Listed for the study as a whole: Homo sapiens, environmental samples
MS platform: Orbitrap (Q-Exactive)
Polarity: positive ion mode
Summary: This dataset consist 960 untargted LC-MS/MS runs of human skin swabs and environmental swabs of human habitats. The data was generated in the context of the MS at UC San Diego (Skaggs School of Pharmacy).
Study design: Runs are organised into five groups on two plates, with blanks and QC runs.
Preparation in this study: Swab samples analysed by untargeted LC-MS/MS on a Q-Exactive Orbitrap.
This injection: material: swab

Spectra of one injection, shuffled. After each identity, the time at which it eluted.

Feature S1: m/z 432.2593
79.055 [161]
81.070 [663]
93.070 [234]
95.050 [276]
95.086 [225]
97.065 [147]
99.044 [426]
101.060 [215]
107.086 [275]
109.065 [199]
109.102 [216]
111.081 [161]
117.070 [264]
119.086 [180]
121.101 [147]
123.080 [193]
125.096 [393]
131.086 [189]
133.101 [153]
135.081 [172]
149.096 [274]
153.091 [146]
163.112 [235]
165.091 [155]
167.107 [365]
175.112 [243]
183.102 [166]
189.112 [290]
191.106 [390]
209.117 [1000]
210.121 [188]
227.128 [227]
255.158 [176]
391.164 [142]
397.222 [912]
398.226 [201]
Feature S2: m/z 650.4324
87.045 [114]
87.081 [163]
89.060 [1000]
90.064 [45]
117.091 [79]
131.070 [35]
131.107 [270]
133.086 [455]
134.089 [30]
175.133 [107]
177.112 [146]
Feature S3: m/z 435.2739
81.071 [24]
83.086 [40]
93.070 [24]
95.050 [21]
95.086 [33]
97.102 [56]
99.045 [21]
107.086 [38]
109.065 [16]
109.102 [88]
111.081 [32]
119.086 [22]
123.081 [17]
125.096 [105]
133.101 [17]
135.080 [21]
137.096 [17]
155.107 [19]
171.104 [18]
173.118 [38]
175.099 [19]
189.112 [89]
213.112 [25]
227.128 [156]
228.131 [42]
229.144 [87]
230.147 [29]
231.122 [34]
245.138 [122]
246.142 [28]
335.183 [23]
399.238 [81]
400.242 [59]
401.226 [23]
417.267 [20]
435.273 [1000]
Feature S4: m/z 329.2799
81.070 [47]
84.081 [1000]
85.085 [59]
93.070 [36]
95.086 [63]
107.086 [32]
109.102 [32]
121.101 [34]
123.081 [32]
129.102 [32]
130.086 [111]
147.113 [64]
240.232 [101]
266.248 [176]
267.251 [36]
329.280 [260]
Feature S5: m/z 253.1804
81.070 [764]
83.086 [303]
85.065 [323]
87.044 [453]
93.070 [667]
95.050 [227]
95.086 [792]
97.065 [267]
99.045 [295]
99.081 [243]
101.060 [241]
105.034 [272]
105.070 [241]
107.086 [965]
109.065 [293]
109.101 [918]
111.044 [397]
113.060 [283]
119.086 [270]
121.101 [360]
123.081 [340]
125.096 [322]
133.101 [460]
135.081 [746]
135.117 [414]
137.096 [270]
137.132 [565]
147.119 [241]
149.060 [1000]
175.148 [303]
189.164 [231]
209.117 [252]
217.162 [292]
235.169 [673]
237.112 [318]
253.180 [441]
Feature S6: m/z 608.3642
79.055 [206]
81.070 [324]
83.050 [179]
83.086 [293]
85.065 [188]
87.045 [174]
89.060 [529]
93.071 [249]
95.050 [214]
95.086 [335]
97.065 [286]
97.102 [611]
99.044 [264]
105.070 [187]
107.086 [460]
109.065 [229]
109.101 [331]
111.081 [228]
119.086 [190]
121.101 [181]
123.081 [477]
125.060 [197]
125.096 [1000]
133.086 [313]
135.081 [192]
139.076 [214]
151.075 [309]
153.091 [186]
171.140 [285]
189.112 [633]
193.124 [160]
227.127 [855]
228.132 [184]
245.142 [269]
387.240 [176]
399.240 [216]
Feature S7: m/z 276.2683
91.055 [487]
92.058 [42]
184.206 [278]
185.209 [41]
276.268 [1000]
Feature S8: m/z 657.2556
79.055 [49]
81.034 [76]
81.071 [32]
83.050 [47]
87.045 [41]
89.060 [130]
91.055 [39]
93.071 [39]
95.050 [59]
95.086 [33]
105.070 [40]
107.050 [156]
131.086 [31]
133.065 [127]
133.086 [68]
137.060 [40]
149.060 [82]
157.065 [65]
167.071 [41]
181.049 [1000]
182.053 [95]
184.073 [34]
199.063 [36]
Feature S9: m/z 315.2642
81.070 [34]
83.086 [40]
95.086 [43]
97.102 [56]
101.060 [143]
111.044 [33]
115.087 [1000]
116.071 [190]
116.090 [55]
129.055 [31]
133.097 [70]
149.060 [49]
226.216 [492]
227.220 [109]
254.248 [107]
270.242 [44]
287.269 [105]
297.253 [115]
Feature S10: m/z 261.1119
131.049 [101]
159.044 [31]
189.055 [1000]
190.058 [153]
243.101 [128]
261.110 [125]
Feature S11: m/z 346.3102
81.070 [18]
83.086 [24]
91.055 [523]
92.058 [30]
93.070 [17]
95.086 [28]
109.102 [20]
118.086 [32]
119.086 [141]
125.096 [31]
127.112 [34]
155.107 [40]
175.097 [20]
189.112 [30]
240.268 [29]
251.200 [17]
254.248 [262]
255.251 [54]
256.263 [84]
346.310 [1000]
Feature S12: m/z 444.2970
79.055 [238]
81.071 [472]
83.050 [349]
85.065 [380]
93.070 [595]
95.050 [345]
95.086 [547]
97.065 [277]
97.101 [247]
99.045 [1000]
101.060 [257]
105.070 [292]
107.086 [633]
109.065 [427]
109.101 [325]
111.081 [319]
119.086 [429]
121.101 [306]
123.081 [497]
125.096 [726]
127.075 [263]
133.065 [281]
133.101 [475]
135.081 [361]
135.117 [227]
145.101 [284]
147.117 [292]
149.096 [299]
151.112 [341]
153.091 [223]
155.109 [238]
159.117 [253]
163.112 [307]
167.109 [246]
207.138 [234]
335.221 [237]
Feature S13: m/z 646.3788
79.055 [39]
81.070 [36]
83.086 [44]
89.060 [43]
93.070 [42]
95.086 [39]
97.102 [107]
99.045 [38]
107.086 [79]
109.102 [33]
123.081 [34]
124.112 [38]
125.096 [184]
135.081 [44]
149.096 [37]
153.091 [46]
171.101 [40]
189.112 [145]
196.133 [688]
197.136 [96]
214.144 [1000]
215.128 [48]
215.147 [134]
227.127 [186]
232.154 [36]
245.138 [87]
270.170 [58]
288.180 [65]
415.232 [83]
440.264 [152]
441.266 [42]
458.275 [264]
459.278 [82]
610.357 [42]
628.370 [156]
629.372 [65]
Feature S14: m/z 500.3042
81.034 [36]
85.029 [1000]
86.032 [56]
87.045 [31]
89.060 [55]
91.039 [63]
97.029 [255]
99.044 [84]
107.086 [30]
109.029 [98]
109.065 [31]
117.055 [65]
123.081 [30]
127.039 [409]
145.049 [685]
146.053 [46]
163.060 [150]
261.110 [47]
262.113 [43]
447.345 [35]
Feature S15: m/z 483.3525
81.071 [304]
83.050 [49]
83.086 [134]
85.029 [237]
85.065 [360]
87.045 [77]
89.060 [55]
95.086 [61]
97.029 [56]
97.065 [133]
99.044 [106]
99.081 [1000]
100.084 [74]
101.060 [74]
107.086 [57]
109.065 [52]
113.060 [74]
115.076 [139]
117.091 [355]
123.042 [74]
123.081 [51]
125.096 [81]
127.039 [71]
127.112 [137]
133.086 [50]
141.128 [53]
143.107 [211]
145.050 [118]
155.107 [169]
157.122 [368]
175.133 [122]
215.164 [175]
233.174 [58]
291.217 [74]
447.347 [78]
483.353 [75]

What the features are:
S1 (432.2593): Ion C21H38NO8+, likely [M+NH4]+ of C21H34O8; structure open. Retention time: 3.9 min.
Assigned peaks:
- 79.055: C6H7+
- 81.070: C6H9+
- 93.070: C7H9+
- 95.050: C6H7O+
- 95.086: C7H11+
- 97.065: C6H9O+
- 99.044: C5H7O2+
- 101.060: C5H9O2+
- 107.086: C8H11+
- 109.065: C7H9O+
- 109.102: C8H13+
- 111.081: C7H11O+
- 117.070: C9H9+
- 119.086: C9H11+
- 121.101: C9H13+
- 123.080: C8H11O+
- 125.096: C8H13O+
- 131.086: C10H11+
- 135.081: C9H11O+
- 149.096: C10H13O+
- 153.091: C9H13O2+
- 163.112: C11H15O+
- 165.091: C10H13O2+
- 167.107: C10H15O2+
- 175.112: C12H15O+
- 183.102: C10H15O3+
- 189.112: C9H17O4+
- 191.106: C12H15O2+
- 209.117: C12H17O3+
- 227.128: C12H19O4+
- 397.222: C21H33O7+ (H2O + NH3 lost)
S2 (650.4324): Ion C29H64NO14+, likely [M+NH4]+ of C29H60O14; structure open. Retention time: 3.2 min.
Structure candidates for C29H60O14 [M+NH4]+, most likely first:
- CCCOCCOCCOCCOCCOCCOCCOCCOCCOCCOCCOCCOCCOCCO (in silico), p=0.09
- CC(C)OCCOCCOCCOCCOCCOCCOCCOCCOCCOCCOCCOCCOCCO (in silico), p=0.06
- not listed, p=0.85
Assigned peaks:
- 87.045: C4H7O2+
- 87.081: C5H11O+
- 89.060: C4H9O2+
- 117.091: C6H13O2+
- 131.107: C7H15O2+
- 175.133: C9H19O3+
- 177.112: C8H17O4+
S3 (435.2739): Formula only (level 4): ion C25H39O6+; adduct uncertain. Retention time: 4.2 min.
Assigned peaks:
- 81.071: C6H9+
- 83.086: C6H11+
- 93.070: C7H9+
- 95.050: C6H7O+
- 95.086: C7H11+
- 97.102: C7H13+
- 99.045: C5H7O2+
- 107.086: C8H11+
- 109.065: C7H9O+
- 109.102: C8H13+
- 111.081: C7H11O+
- 119.086: C9H11+
- 123.081: C8H11O+
- 125.096: C8H13O+
- 135.080: C9H11O+
- 137.096: C9H13O+
- 155.107: C9H15O2+
- 173.118: C9H17O3+
- 189.112: C9H17O4+
- 213.112: C11H17O4+
- 227.128: C12H19O4+
- 229.144: C12H21O4+
- 231.122: C11H19O5+
- 245.138: C12H21O5+
- 435.273: precursor
S4 (329.2799): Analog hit: FA 14:1 amide of lysine | [M+H]+ | delta -26.0157 | -C2H2. (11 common, 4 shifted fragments) Likely C18H36N2O3, observed as [M+H]+. Treat the relationship as a lead only. Retention time: 4.3 min.
Assigned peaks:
- 81.070: C6H9+
- 84.081: C5H10N+
- 93.070: C7H9+
- 95.086: C7H11+
- 107.086: C8H11+
- 109.102: C8H13+
- 121.101: C9H13+
- 129.102: C6H13N2O+
- 130.086: C6H12NO2+
- 147.113: C6H15N2O2+
- 266.248: C17H32NO+ (CH5NO2 lost)
- 329.280: precursor
S5 (253.1804): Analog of b-Caryophyllene oxide (C=C1CCC2OC2(C)CCC2C1CC2(C)C); mass difference +31.9898, +O2. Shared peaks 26, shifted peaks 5. Ion C15H25O3+, neutral C15H24O3. The link is tentative. Retention time: 4.0 min.
Assigned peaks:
- 81.070: C6H9+
- 83.086: C6H11+
- 85.065: C5H9O+
- 87.044: C4H7O2+
- 93.070: C7H9+
- 95.050: C6H7O+
- 95.086: C7H11+
- 97.065: C6H9O+
- 99.045: C5H7O2+
- 101.060: C5H9O2+
- 105.070: C8H9+
- 107.086: C8H11+
- 109.065: C7H9O+
- 109.101: C8H13+
- 111.044: C6H7O2+
- 113.060: C6H9O2+
- 119.086: C9H11+
- 121.101: C9H13+
- 123.081: C8H11O+
- 125.096: C8H13O+
- 135.117: C10H15+
- 137.096: C9H13O+
- 137.132: C10H17+
- 175.148: C13H19+ (C2H6O3 lost)
- 235.169: C15H23O2+ (H2O lost)
- 253.180: precursor
S6 (608.3642): Composition C29H54NO12+; not identified further. Retention time: 4.7 min.
Assigned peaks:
- 79.055: C6H7+
- 81.070: C6H9+
- 83.050: C5H7O+
- 83.086: C6H11+
- 85.065: C5H9O+
- 87.045: C4H7O2+
- 89.060: C4H9O2+
- 93.071: C7H9+
- 95.050: C6H7O+
- 95.086: C7H11+
- 97.065: C6H9O+
- 97.102: C7H13+
- 99.044: C5H7O2+
- 105.070: C8H9+
- 107.086: C8H11+
- 109.065: C7H9O+
- 109.101: C8H13+
- 111.081: C7H11O+
- 119.086: C9H11+
- 121.101: C9H13+
- 123.081: C8H11O+
- 125.060: C7H9O2+
- 125.096: C8H13O+
- 135.081: C9H11O+
- 139.076: C8H11O2+
- 151.075: C9H11O2+
- 153.091: C9H13O2+
- 189.112: C9H17O4+
- 227.127: C12H19O4+
- 245.142: C15H19NO2+•
S7 (276.2683): Composition C19H34N+; not identified further. Retention time: 4.8 min.
Assigned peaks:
- 91.055: C7H7+
- 184.206: C12H26N+ (C7H8 lost)
- 276.268: precursor
S8 (657.2556): Composition C34H41O13+; not identified further. Class: Tannins. Retention time: 3.4 min.
Assigned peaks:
- 79.055: C6H7+
- 81.034: C5H5O+
- 83.050: C5H7O+
- 87.045: C4H7O2+
- 89.060: C4H9O2+
- 95.050: C6H7O+
- 105.070: C8H9+
- 107.050: C7H7O+
- 133.065: C9H9O+
- 137.060: C8H9O2+
- 149.060: C9H9O2+
- 157.065: C11H9O+
- 167.071: C9H11O3+
- 181.049: C9H9O4+
S9 (315.2642): Ion C17H35N2O3+, likely [M+H]+ of C17H34N2O3; structure open. Retention time: 4.7 min.
Assigned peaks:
- 83.086: C6H11+
- 95.086: C7H11+
- 97.102: C7H13+
- 101.060: C5H9O2+
- 115.087: C5H11N2O+
- 116.071: C5H10NO2+
- 149.060: C9H9O2+
- 226.216: C14H28NO+ (C3H7NO2 lost)
- 254.248: C16H32NO+ (CH3NO2 lost)
- 270.242: C16H32NO2+ (CH3NO lost)
- 287.269: C16H35N2O2+ (CO lost)
- 297.253: C17H33N2O2+ (H2O lost)
S10 (261.1119): Composition C15H17O4+; not identified further. Retention time: 4.0 min.
Assigned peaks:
- 131.049: C9H7O+
- 189.055: C11H9O3+ (C4H8O lost)
- 243.101: C15H15O3+ (H2O lost)
- 261.110: precursor
S11 (346.3102): Composition C23H40NO+; not identified further. Retention time: 4.8 min.
Assigned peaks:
- 83.086: C6H11+
- 91.055: C7H7+
- 95.086: C7H11+
- 119.086: C9H11+
- 125.096: C8H13O+
- 127.112: C8H15O+
- 240.268: C16H34N+
- 254.248: C16H32NO+ (C7H8 lost)
- 256.263: C16H34NO+ (C7H6 lost)
- 346.310: precursor
S12 (444.2970): Ion C23H42NO7+, likely [M+NH4]+ of C23H38O7; structure open. Retention time: 4.4 min.
Assigned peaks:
- 79.055: C6H7+
- 81.071: C6H9+
- 83.050: C5H7O+
- 85.065: C5H9O+
- 93.070: C7H9+
- 95.050: C6H7O+
- 95.086: C7H11+
- 97.065: C6H9O+
- 97.101: C7H13+
- 99.045: C5H7O2+
- 101.060: C5H9O2+
- 105.070: C8H9+
- 107.086: C8H11+
- 109.065: C7H9O+
- 109.101: C8H13+
- 111.081: C7H11O+
- 119.086: C9H11+
- 121.101: C9H13+
- 123.081: C8H11O+
- 125.096: C8H13O+
- 127.075: C7H11O2+
- 133.065: C9H9O+
- 135.081: C9H11O+
- 135.117: C10H15+
- 145.101: C11H13+
- 147.117: C11H15+
- 149.096: C10H13O+
- 151.112: C10H15O+
- 153.091: C9H13O2+
- 159.117: C12H15+
- 163.112: C11H15O+
- 207.138: C13H19O2+
- 335.221: C20H31O4+
S13 (646.3788): Composition C32H56NO12+; not identified further. Retention time: 4.5 min.
Assigned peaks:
- 83.086: C6H11+
- 89.060: C4H9O2+
- 93.070: C7H9+
- 97.102: C7H13+
- 107.086: C8H11+
- 125.096: C8H13O+
- 135.081: C9H11O+
- 153.091: C9H13O2+
- 189.112: C9H17O4+
- 196.133: C11H18NO2+
- 214.144: C11H20NO3+
- 215.128: C11H19O4+
- 227.127: C12H19O4+
- 245.138: C12H21O5+
- 270.170: C14H24NO4+
- 288.180: C14H26NO5+
- 415.232: C21H35O8+
- 440.264: C23H38NO7+
- 458.275: C23H40NO8+
- 610.357: C32H52NO10+ (2 H2O lost)
- 628.370: C32H54NO11+ (H2O lost)
S14 (500.3042): Ion C22H46NO11+, likely [M+NH4]+ of C22H42O11; structure open. Retention time: 3.8 min.
Assigned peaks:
- 85.029: C4H5O2+
- 89.060: C4H9O2+
- 91.039: C3H7O3+
- 97.029: C5H5O2+
- 99.044: C5H7O2+
- 109.029: C6H5O2+
- 117.055: C5H9O3+
- 127.039: C6H7O3+
- 145.049: C6H9O4+
- 163.060: C6H11O5+
S15 (483.3525): Ion C24H51O9+, likely [M+H]+ of C24H50O9; structure open. Retention time: 4.0 min.
Structure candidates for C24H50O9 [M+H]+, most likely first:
- PPG (8), CC(O)COC(C)COC(C)COC(C)COC(C)COC(C)COC(C)COC(C)CO, p=0.10
- OCCCOCCCOCCCOCCCOCCCOCCCOCCCOCCCO, p=0.04
- not listed, p=0.86
Assigned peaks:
- 81.071: C6H9+
- 83.050: C5H7O+
- 83.086: C6H11+
- 85.029: C4H5O2+
- 85.065: C5H9O+
- 87.045: C4H7O2+
- 89.060: C4H9O2+
- 95.086: C7H11+
- 97.029: C5H5O2+
- 97.065: C6H9O+
- 99.044: C5H7O2+
- 99.081: C6H11O+
- 101.060: C5H9O2+
- 107.086: C8H11+
- 109.065: C7H9O+
- 113.060: C6H9O2+
- 115.076: C6H11O2+
- 117.091: C6H13O2+
- 123.081: C8H11O+
- 125.096: C8H13O+
- 127.039: C6H7O3+
- 127.112: C8H15O+
- 141.128: C9H17O+
- 143.107: C8H15O2+
- 145.050: C6H9O4+
- 155.107: C9H15O2+
- 157.122: C9H17O2+
- 175.133: C9H19O3+
- 215.164: C12H23O3+
- 233.174: C12H25O4+
- 291.217: C15H31O5+
- 483.353: precursor
